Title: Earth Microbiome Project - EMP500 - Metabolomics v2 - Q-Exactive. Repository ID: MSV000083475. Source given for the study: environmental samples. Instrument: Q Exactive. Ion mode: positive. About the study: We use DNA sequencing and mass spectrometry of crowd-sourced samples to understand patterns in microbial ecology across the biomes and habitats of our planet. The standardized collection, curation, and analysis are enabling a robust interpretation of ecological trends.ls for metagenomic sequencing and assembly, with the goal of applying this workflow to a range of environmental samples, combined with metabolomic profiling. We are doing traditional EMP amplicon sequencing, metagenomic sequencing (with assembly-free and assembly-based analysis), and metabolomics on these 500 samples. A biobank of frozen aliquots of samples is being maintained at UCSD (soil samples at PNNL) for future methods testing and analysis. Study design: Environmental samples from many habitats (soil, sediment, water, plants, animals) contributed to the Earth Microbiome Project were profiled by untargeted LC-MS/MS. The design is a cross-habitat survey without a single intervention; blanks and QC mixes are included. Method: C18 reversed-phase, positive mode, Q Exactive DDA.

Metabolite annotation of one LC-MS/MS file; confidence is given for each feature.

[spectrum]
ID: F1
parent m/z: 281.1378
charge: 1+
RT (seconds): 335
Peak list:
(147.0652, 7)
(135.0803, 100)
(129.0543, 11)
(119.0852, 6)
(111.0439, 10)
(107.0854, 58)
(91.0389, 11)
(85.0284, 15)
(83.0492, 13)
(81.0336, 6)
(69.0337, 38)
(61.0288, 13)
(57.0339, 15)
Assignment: Ion formula C15H21O5+; adduct and structure open. Confidence 1.00.
Peaks: 57.0339: C3H5O+ | 61.0288: C2H5O2+ | 69.0337: C4H5O+ | 81.0336: C5H5O+ | 83.0492: C5H7O+ | 85.0284: C4H5O2+ | 91.0389: C3H7O3+ | 107.0854: C8H11+ | 111.0439: C6H7O2+ | 119.0852: C9H11+ | 129.0543: C6H9O3+ | 135.0803: C9H11O+ | 147.0652: C6H11O4+
Structure candidates for C15H22O6 [M+H-H2O]+, most likely first: 0.27 Cc1ccc(C2OC(CO)C(O)C(C(O)CO)O2)cc1C | 0.09 Cc1ccc(C2OCC(O)C(C(O)C(O)CO)O2)cc1C | 0.07 Cc1ccc(C2OCC(O)C(C(O)C(O)CO)O2)c(C)c1 | 0.57 none of these

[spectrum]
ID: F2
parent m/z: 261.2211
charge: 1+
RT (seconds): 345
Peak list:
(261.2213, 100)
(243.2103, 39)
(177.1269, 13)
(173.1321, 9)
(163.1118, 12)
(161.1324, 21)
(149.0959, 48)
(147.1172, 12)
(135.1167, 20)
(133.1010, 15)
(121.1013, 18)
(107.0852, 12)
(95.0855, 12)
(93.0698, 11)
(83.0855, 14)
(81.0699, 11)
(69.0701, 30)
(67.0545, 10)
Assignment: Ion formula C18H29O+; adduct and structure open. Confidence 1.00.
Peaks: 67.0545: C5H7+ | 69.0701: C5H9+ | 81.0699: C6H9+ | 83.0855: C6H11+ | 93.0698: C7H9+ | 95.0855: C7H11+ | 107.0852: C8H11+ | 121.1013: C9H13+ | 133.1010: C10H13+ | 135.1167: C10H15+ | 147.1172: C11H15+ | 149.0959: C10H13O+ | 161.1324: C12H17+ | 163.1118: C11H15O+ loss of C7H14 | 173.1321: C13H17+ loss of C5H12O | 177.1269: C12H17O+ loss of C6H12 | 243.2103: C18H27+ loss of H2O | 261.2213: C18H29O+ (precursor)

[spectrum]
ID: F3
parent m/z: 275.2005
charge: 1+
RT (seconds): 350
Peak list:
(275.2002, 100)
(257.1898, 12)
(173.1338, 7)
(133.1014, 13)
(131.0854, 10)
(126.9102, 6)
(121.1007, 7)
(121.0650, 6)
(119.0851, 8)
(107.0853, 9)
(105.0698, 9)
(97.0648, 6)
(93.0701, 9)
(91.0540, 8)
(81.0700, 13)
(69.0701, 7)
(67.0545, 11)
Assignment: Ion formula C18H27O2+; adduct and structure open. Confidence 1.00.
Peaks: 67.0545: C5H7+ | 69.0701: C5H9+ | 81.0700: C6H9+ | 91.0540: C7H7+ | 93.0701: C7H9+ | 97.0648: C6H9O+ | 105.0698: C8H9+ | 107.0853: C8H11+ | 119.0851: C9H11+ | 121.0650: C8H9O+ | 121.1007: C9H13+ | 131.0854: C10H11+ | 133.1014: C10H13+ | 257.1898: C18H25O+ loss of H2O | 275.2002: C18H27O2+ (precursor)
Structure candidates for C18H28O3 [M+H-H2O]+, most likely first: 0.13 FA 18:4+1O, CCC=CCC1C(=O)C=CC1CCCCCCCC(=O)O | 0.87 none of these
